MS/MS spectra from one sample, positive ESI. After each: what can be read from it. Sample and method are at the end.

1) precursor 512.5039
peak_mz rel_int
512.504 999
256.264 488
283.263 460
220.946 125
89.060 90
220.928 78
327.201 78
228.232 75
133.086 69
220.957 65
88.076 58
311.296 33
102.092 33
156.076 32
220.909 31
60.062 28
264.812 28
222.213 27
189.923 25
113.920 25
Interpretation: Ion formula C32H66NO3+; adduct and structure open. Class: Fatty Acyls. Estimated probability 0.99. RT = 735 s.
Assigned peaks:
88.076: C4H10NO+
102.092: C5H12NO+
228.232: C14H30NO+
256.264: C16H34NO+
283.263: C18H35O2+
311.296: C20H39O2+
512.504: C32H66NO3+ (precursor)
Candidates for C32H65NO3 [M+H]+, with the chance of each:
2-[dodecyl(2-hydroxyethyl)amino]ethyl hexadecanoate, CCCCCCCCCCCCCCCC(=O)OCCN(CCO)CCCCCCCCCCCC (0.14)
none of these (0.86)

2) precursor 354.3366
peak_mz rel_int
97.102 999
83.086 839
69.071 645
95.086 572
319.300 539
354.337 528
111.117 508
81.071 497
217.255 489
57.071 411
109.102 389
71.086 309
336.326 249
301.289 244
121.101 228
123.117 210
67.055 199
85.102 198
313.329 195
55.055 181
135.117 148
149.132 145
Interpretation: Ion formula C22H44NO2+; adduct and structure open. Estimated probability 1.00. RT = 693 s.
Assigned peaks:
55.055: C4H7+
57.071: C4H9+
67.055: C5H7+
69.071: C5H9+
71.086: C5H11+
81.071: C6H9+
83.086: C6H11+
85.102: C6H13+
95.086: C7H11+
97.102: C7H13+
109.102: C8H13+
111.117: C8H15+
121.101: C9H13+
123.117: C9H15+
135.117: C10H15+
149.132: C11H17+
319.300: C22H39O+ (H2O + NH3 lost)
354.337: C22H44NO2+ (precursor)

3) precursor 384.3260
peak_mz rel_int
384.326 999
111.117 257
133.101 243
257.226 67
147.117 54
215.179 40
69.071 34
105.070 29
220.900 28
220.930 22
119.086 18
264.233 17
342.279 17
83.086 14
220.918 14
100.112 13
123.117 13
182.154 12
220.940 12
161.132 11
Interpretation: Ion formula C26H42NO+; adduct and structure open. Estimated probability 0.99. RT = 689 s.
Assigned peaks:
69.071: C5H9+
83.086: C6H11+
100.112: C6H14N+
105.070: C8H9+
111.117: C8H15+
119.086: C9H11+
123.117: C9H15+
133.101: C10H13+
147.117: C11H15+
161.132: C12H17+
182.154: C11H20NO+
215.179: C16H23+ (C10H19NO lost)
257.226: C19H29+ (C7H13NO lost)
264.233: C17H30NO+ (C9H12 lost)
342.279: C23H36NO+ (C3H6 lost)
384.326: C26H42NO+ (precursor)

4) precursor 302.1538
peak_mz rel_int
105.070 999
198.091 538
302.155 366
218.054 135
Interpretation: Likely formula C21H19NO ([M+H]+, ion C21H20NO+). Estimated probability 0.87. RT = 599 s.
Assigned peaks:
105.070: C8H9+ (C13H11NO lost)
198.091: C13H12NO+ (C8H8 lost)
302.155: C21H20NO+ (precursor)

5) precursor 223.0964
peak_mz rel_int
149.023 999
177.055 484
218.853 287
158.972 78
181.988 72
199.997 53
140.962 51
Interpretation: Best structure, with high confidence: Diethyl phthalate, CCOC(=O)c1ccccc1C(=O)OCC (C12H14O4, [M+H]+). Class: Benzene and substituted derivatives. Estimated probability 0.92. RT = 518 s.
Assigned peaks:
149.023: C8H5O3+ (C4H10O lost)
177.055: C10H9O3+ (C2H6O lost)
Candidates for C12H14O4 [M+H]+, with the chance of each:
Diethyl phthalate, CCOC(=O)c1ccccc1C(=O)OCC (0.92)
none of these (0.08)

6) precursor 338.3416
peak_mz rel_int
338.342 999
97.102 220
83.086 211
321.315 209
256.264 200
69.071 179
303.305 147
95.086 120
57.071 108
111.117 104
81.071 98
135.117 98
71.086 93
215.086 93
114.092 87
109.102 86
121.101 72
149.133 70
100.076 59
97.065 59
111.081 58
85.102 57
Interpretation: Lipid FA 22:1 amide (C22H43NO, [M+H]+); chains and positions are not fixed. Estimated probability 0.94. RT = 767 s.
Assigned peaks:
57.071: C4H9+
69.071: C5H9+
71.086: C5H11+
81.071: C6H9+
83.086: C6H11+
85.102: C6H13+
95.086: C7H11+
97.065: C6H9O+
97.102: C7H13+
100.076: C5H10NO+
109.102: C8H13+
111.081: C7H11O+
111.117: C8H15+
114.092: C6H12NO+
121.101: C9H13+
135.117: C10H15+
149.133: C11H17+ (C11H27NO lost)
256.264: C16H34NO+ (C6H10 lost)
303.305: C22H39+ (H2O + NH3 lost)
321.315: C22H41O+ (NH3 lost)
338.342: C22H44NO+ (precursor)

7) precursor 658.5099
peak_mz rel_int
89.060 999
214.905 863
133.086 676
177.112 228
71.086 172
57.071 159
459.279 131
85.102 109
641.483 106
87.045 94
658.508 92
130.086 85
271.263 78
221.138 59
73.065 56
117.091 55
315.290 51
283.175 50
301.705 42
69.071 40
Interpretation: Likely formula C33H68O11 ([M+NH4]+, ion C33H72NO11+). Class: Organooxygen compounds. Estimated probability 0.99. RT = 668 s.
Assigned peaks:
57.071: C4H9+
69.071: C5H9+
71.086: C5H11+
73.065: C4H9O+
85.102: C6H13+
87.045: C4H7O2+
89.060: C4H9O2+
117.091: C6H13O2+
133.086: C6H13O3+
177.112: C8H17O4+
221.138: C10H21O5+
271.263: C17H35O2+
315.290: C19H39O3+
658.508: C33H72NO11+ (precursor)
Candidates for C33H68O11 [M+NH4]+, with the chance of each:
C13-Alcohol-10-ethoxylate, CCCCCCCCCCCCCOCCOCCOCCOCCOCCOCCOCCOCCOCCOCCO (0.45)
CC(C)CCCCCCCCCCOCCOCCOCCOCCOCCOCCOCCOCCOCCOCCO (0.11)
none of these (0.44)

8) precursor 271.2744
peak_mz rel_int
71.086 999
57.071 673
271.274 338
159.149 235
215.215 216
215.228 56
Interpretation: Likely formula C16H34N2O ([M+H]+, ion C16H35N2O+). Class: Organonitrogen compounds. Estimated probability 0.93. RT = 687 s.
Assigned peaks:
57.071: C4H9+
71.086: C5H11+
159.149: C8H19N2O+ (C8H16 lost)
271.274: C16H35N2O+ (precursor)
Candidates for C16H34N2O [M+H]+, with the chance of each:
N,N-dioctylnitrous amide, CCCCCCCCN(CCCCCCCC)N=O (0.39)
N,N-bis(2-ethylhexyl)nitrous amide, CCCCC(CC)CN(CC(CC)CCCC)N=O (0.11)
none of these (0.50)

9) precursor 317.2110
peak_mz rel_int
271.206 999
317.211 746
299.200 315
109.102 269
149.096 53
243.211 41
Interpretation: Likely formula C20H28O3 ([M+H]+, ion C20H29O3+). Estimated probability 0.91. RT = 603 s.
Assigned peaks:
109.102: C8H13+
149.096: C10H13O+ (C10H16O2 lost)
243.211: C18H27+ (C2H2O3 lost)
271.206: C19H27O+ (CH2O2 lost)
317.211: C20H29O3+ (precursor)
Candidates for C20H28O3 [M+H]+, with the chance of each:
CC(C)C1=CCC2C(=CCC3C(C)(C(=O)O)CCCC23C)C1=O (0.09)
C=CC1(C)CC2CCC3C(C)(C(=O)O)CCCC3(C)C2=CC1=O (0.08)
7-oxo-13-epi-pimara-8,15-dien-18-oic acid, C=CC1(C)CCC2=C(C1)C(=O)CC1C(C)(C(=O)O)CCCC21C (0.08)
Gibberellin A12 aldehyde, C=C1CC23CC1CCC2C1(C)CCCC(C)(C(=O)O)C1C3C=O (0.04)
CC(C)C1=CC2=CCC3C(C)(C(=O)O)CCCC3(C)C2CC1=O (0.04)
none of these (0.67)

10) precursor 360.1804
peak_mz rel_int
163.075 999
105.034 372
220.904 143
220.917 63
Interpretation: Ion formula C20H26NO5+; adduct and structure open. Estimated probability 0.93. RT = 603 s.
Assigned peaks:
105.034: C7H5O+
163.075: C10H11O2+ (C10H15NO3 lost)

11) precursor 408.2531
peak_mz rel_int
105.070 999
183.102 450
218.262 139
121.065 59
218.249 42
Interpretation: Best ion formula, uncertain: C26H34NO3+. Estimated probability 0.84. RT = 614 s.
Assigned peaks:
105.070: C8H9+
121.065: C8H9O+
183.102: C10H15O3+

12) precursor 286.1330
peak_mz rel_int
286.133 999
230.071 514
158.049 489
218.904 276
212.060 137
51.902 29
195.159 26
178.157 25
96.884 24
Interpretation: Likely formula C11H19N5O2S ([M+H]+, ion C11H20N5O2S+). Class: Triazines. Estimated probability 0.92. RT = 376 s.
Assigned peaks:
212.060: C7H10N5OS+ (C4H10O lost)
230.071: C7H12N5O2S+ (C4H8 lost)
286.133: C11H20N5O2S+ (precursor)
Candidates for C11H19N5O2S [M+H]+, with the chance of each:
CSc1nc(NCCC(=O)O)nc(NC(C)(C)C)n1 (in silico) (0.06)
CNc1nc(NC(C)(C)C)nc(SCCC(=O)O)n1 (0.06)
none of these (0.88)

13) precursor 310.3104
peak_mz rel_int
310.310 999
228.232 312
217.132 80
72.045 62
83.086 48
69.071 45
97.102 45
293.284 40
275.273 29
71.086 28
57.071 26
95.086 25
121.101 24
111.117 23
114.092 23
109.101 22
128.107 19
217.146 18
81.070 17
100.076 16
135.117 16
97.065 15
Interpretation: Ion formula C20H40NO+; adduct and structure open. Possibly formed in the source. Estimated probability 1.00. RT = 707 s.
Assigned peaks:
57.071: C4H9+
69.071: C5H9+
71.086: C5H11+
72.045: C3H6NO+
81.070: C6H9+
83.086: C6H11+
95.086: C7H11+
97.065: C6H9O+
97.102: C7H13+
100.076: C5H10NO+
109.101: C8H13+
111.117: C8H15+ (C12H25NO lost)
114.092: C6H12NO+ (C14H28 lost)
121.101: C9H13+ (C11H27NO lost)
128.107: C7H14NO+ (C13H26 lost)
135.117: C10H15+ (C10H25NO lost)
228.232: C14H30NO+ (C6H10 lost)
293.284: C20H37O+ (NH3 lost)
310.310: C20H40NO+ (precursor)

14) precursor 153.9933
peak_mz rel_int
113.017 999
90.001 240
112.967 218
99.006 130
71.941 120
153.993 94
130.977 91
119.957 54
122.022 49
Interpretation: No confident match or formula. RT = 535 s

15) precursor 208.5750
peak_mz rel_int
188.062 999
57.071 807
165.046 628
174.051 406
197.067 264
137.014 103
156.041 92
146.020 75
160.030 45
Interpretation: No confident match or formula. RT = 547 s

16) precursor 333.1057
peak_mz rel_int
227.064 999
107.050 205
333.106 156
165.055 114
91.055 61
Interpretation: Likely formula C20H16N2OS ([M+H]+, ion C20H17N2OS+). Class: Benzothiazoles. Estimated probability 0.94. RT = 623 s.
Assigned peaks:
91.055: C7H7+
107.050: C7H7O+
227.064: C13H11N2S+ (C7H6O lost)
333.106: C20H17N2OS+ (precursor)
Candidates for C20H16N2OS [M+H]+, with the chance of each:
2-[[4-(1,3-benzothiazol-2-yl)anilino]methyl]phenol, Oc1ccccc1CNc1ccc(-c2nc3ccccc3s2)cc1 (0.09)
Oc1ccccc1CNc1ccccc1-c1nc2ccccc2s1 (in silico) (0.06)
none of these (0.85)

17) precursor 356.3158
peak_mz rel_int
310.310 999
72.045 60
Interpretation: Likely formula C21H41NO3 ([M+H]+, ion C21H42NO3+). Estimated probability 0.92. RT = 676 s.
Assigned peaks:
72.045: C3H6NO+
310.310: C20H40NO+ (CH2O2 lost)

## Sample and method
Run type: blank
Method: laboratory 8
Data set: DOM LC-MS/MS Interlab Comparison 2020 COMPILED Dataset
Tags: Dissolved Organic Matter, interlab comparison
